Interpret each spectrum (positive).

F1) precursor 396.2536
98.0970(55) [C6H12N+]  103.0540(19) [C8H7+]  112.0755(105) [C6H10NO+]  131.0493(109) [C9H7O+]  135.0439(615)  136.0466(39)  138.0924(24)  145.0643(19) [C10H9O+]  157.0654(19)  159.0445(19) [C10H7O2+]  161.0610(77)  175.0739(36)  187.0765(46)  283.1682(43) [C19H23O2+ loss of C6H11NO]  311.1649(34)  368.2560(24) [C24H34NO2+ loss of CO]  396.2537(1000) [precursor]
Which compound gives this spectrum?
[M+H]+, C25H33NO3, O=C(C=CC=CCCCCCCC=Cc1ccc2c(c1)OCO2)N1CCCCC1, Piperchabamide c [level 2] The spectrum does not place double bonds or branches. Elutes at 8.3 min.

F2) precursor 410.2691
123.0451(32)  131.0484(101) [C9H7O+]  135.0441(1000)  136.0464(66)  149.0582(43)  161.0591(152) [C10H9O2+]  175.0746(55) [C11H11O2+]  339.1966(134)  410.2687(414) [precursor]
Which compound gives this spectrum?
Ion formula C26H36NO3+; adduct and structure open. Likely class: Benzodioxoles. Estimated probability 0.92. Elutes at 8.6 min.

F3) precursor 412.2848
86.0974(31)  123.0424(46)  131.0489(124) [C9H7O+]  133.0641(33) [C9H9O+]  135.0434(1000)  136.0471(73)  145.0627(33)  149.0606(56)  161.0596(114) [C10H9O2+]  175.0756(33) [C11H11O2+]  311.1998(42) [C21H27O2+ loss of C5H11NO]  339.1966(159)  410.2687(113)  412.2848(225) [precursor]
Best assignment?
Putatively Brachystamide b (C26H37NO3, [M+H]+): CC(C)CNC(=O)C=CC=CCCCCCCCCC=Cc1ccc2c(c1)OCO2 Chain, branch and double-bond positions are not determined. Elutes at 8.6 min.

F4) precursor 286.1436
88.0763(34)  102.0910(45) [C5H12NO+ loss of C12H8O2]  115.0538(151) [C9H7+ loss of C8H13NO3]  135.0435(428)  143.0493(274) [C10H7O+ loss of C7H13NO2]  151.0981(32)  159.0410(42)  171.0446(219) [C11H7O2+ loss of C6H13NO]  173.0600(91) [C11H9O2+ loss of C6H11NO]  201.0542(1000) [C12H9O3+ loss of C5H11N]  202.0574(104)  284.2951(462)  286.1434(157) [precursor]
Identity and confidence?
Ion formula C17H20NO3+; adduct and structure open. Likely class: Benzodioxoles. Estimated probability 1.00. Elutes at 9.0 min.

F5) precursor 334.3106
67.0548(10) [C5H7+]  72.0815(8) [C4H10N+]  79.0580(5)  81.0331(24) [C5H5O+]  81.0700(8) [C6H9+]  83.0864(5)  95.0861(16) [C7H11+]  97.1038(9)  98.0602(56) [C5H8NO+]  107.0873(6)  109.0621(5)  109.1014(18) [C8H13+]  110.0958(10) [C7H12N+]  123.1157(8) [C9H15+]  124.0739(30)  126.0925(12)  135.0419(8)  136.0742(8)  138.0920(8)  139.0998(11)  140.1066(8) [C8H14NO+ loss of C14H26]  150.0932(7)  152.1077(22)  152.1417(6)  154.1227(7) [C9H16NO+ loss of C13H24]  165.1150(7) [C10H15NO+•]  166.1228(9) [C10H16NO+ loss of C12H24]  168.1406(8)  245.2275(7)  263.2360(9) [C18H31O+ loss of C4H9N]  266.2834(13) [C18H36N+ loss of C4H4O]  280.2611(21)  280.2964(10)  306.3136(15) [C21H40N+ loss of CO]  332.2896(5)  334.3104(1000) [precursor]
What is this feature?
Ion formula C22H40NO+; adduct and structure open. Estimated probability 0.99. Elutes at 9.6 min.

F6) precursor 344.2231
86.0946(121)  112.0748(236) [C6H10NO+]  135.0432(1000)  138.0893(248)  203.0532(93)  344.2253(181) [precursor]
Annotation?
Ion formula C21H30NO3+; adduct and structure open. Likely class: Benzodioxoles. Estimated probability 0.93. Elutes at 9.6 min.
Ranked candidates for C21H29NO3 [M+H]+: 0.30 Piperolein B, O=C(CCCCCCC=Cc1ccc2c(c1)OCO2)N1CCCCC1; 0.70 something else

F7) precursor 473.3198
249.0670(253) [C13H14O3P+]  305.1298(630) [C17H22O3P+ loss of C12H24]  306.1338(120)  361.1930(1000) [C21H30O3P+ loss of C8H16]  362.1934(286)  417.2551(244) [C25H38O3P+ loss of C4H8]  418.2542(82)  473.3195(45) [precursor]
Annotation?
Likely formula C29H45O3P ([M+H]+, ion C29H46O3P+). Likely class: Benzene and substituted derivatives. Estimated probability 0.94. Elutes at 9.8 min.
Ranked candidates for C29H45O3P [M+H]+: 0.25 CC(C)(C)c1ccc(OP(C)(=O)Oc2ccc(C(C)(C)C)cc2C(C)(C)C)c(C(C)(C)C)c1; 0.14 bis(2,4-ditert-butylphenyl) methyl phosphite, COP(Oc1ccc(C(C)(C)C)cc1C(C)(C)C)Oc1ccc(C(C)(C)C)cc1C(C)(C)C; 0.11 Cc1cc(C(C)(C)C)c(OP(O)Oc2ccc(C(C)(C)C)cc2C(C)(C)C)c(C(C)(C)C)c1; 0.50 something else

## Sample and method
Source given for the study: food metagenome
MS platform: maXis
Sample metadata: material: Black_pepper_dried; method: C18 reverse phase UHPLC, ESI positive, Bruker maXis impact HD; setting: solid material, frozen; extract: ethanol-water (19:1); food category: food_source_plant
Title: GFOP - Food - Beverage - Data set 1
